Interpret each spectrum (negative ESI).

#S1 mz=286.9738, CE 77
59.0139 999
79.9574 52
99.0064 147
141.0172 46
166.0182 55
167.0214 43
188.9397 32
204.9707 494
Unassigned. Eluted at 6.6 min.

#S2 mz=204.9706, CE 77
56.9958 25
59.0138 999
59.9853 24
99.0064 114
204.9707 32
No confident match or formula. Eluted at 6.7 min.

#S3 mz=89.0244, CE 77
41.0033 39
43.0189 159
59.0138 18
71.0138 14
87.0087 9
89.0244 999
The ion is C3H5O3-. Eluted at 6.6 min.
Annotated peaks: 89.0244 = C3H5O3- (precursor); 71.0138 = C3H3O2- (H2O lost); 59.0138 = C2H3O2- (CH2O lost); 43.0189 = C2H3O- (CH2O2 lost); 41.0033 = C2HO- (CH4O2 lost)

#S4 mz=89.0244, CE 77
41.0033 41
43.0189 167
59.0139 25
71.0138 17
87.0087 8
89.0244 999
The ion is C3H5O3-. Eluted at 6.5 min.
Annotated peaks: 89.0244 = C3H5O3- (precursor); 71.0138 = C3H3O2- (H2O lost); 59.0139 = C2H3O2- (CH2O lost); 43.0189 = C2H3O- (CH2O2 lost); 41.0033 = C2HO- (CH4O2 lost)

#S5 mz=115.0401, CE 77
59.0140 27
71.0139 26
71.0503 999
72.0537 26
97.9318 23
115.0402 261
Ion C5H7O3-, likely [M-H]- of C5H8O3; structure open. Eluted at 6.7 min.
Candidates for C5H8O3 [M-H]-, with the chance of each: 3-Oxopentanoic acid, CCC(=O)CC(=O)O: 29%; 5-oxopentanoate, O=CCCCC(=O)O: 7%; 4-hydroxypent-2-enoic acid, CC(O)C=CC(=O)O: 6%; something else: 58%
Annotated peaks: 115.0402 = C5H7O3- (precursor); 71.0503 = C4H7O- (CO2 lost)

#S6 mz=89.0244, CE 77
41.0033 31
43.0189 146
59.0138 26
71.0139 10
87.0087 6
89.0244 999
The ion is C3H5O3-. Eluted at 6.7 min.
Annotated peaks: 89.0244 = C3H5O3- (precursor); 71.0139 = C3H3O2- (H2O lost); 59.0138 = C2H3O2- (CH2O lost); 43.0189 = C2H3O- (CH2O2 lost); 41.0033 = C2HO- (CH4O2 lost)

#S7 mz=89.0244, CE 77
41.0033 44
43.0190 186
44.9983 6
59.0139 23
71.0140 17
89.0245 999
The ion is C3H5O3-. Eluted at 6.4 min.
Annotated peaks: 89.0245 = C3H5O3- (precursor); 71.0140 = C3H3O2- (H2O lost); 59.0139 = C2H3O2- (CH2O lost); 43.0190 = C2H3O- (CH2O2 lost); 41.0033 = C2HO- (CH4O2 lost)

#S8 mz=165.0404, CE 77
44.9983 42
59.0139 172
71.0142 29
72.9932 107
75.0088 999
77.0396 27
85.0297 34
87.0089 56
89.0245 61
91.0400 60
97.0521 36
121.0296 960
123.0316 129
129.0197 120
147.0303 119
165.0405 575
The ion is C5H9O6-. Likely class: Organooxygen compounds. Eluted at 6.6 min.
Annotated peaks: 165.0405 = C5H9O6- (precursor); 147.0303 = C5H7O5- (H2O lost); 129.0197 = C5H5O4- (2 H2O lost); 91.0400 = C3H7O3- (C2H2O3 lost); 89.0245 = C3H5O3- (C2H4O3 lost); 87.0089 = C3H3O3- (C2H6O3 lost); 75.0088 = C2H3O3- (C3H6O3 lost); 72.9932 = C2HO3- (C3H8O3 lost); 59.0139 = C2H3O2-; 44.9983 = CHO2-

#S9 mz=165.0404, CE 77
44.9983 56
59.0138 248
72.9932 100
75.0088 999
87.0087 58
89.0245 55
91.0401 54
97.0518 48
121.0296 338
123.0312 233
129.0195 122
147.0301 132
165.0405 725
The ion is C5H9O6-. Likely class: Organooxygen compounds. Eluted at 6.4 min.
Annotated peaks: 165.0405 = C5H9O6- (precursor); 147.0301 = C5H7O5- (H2O lost); 129.0195 = C5H5O4- (2 H2O lost); 91.0401 = C3H7O3- (C2H2O3 lost); 89.0245 = C3H5O3- (C2H4O3 lost); 87.0087 = C3H3O3- (C2H6O3 lost); 75.0088 = C2H3O3- (C3H6O3 lost); 72.9932 = C2HO3- (C3H8O3 lost); 59.0138 = C2H3O2-; 44.9983 = CHO2-

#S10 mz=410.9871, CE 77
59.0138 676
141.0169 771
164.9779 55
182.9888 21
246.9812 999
Unassigned. Eluted at 6.6 min.

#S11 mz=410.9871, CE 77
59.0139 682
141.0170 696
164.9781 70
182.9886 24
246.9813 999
No annotation. Eluted at 6.5 min.

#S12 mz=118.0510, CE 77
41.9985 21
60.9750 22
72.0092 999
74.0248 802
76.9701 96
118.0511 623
The ion is C4H8NO3-. Eluted at 6.4 min.
Annotated peaks: 118.0511 = C4H8NO3- (precursor); 74.0248 = C2H4NO2- (C2H4O lost); 72.0092 = C2H2NO2- (C2H6O lost)

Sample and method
Source: Mus musculus
Instrument: Thermo orbitrap exploris 240
Sample metadata: material: differentiated brown adipocytes; treatment: 13C-labelled BCAA (Leu, Ile, Val) tracer; time: 6 h; genotype: MBC knockout; Cell; chromatography: HILIC; ACQUITY UPLC BEH Amide (100 × 2.1mm, 1.7um)
Title: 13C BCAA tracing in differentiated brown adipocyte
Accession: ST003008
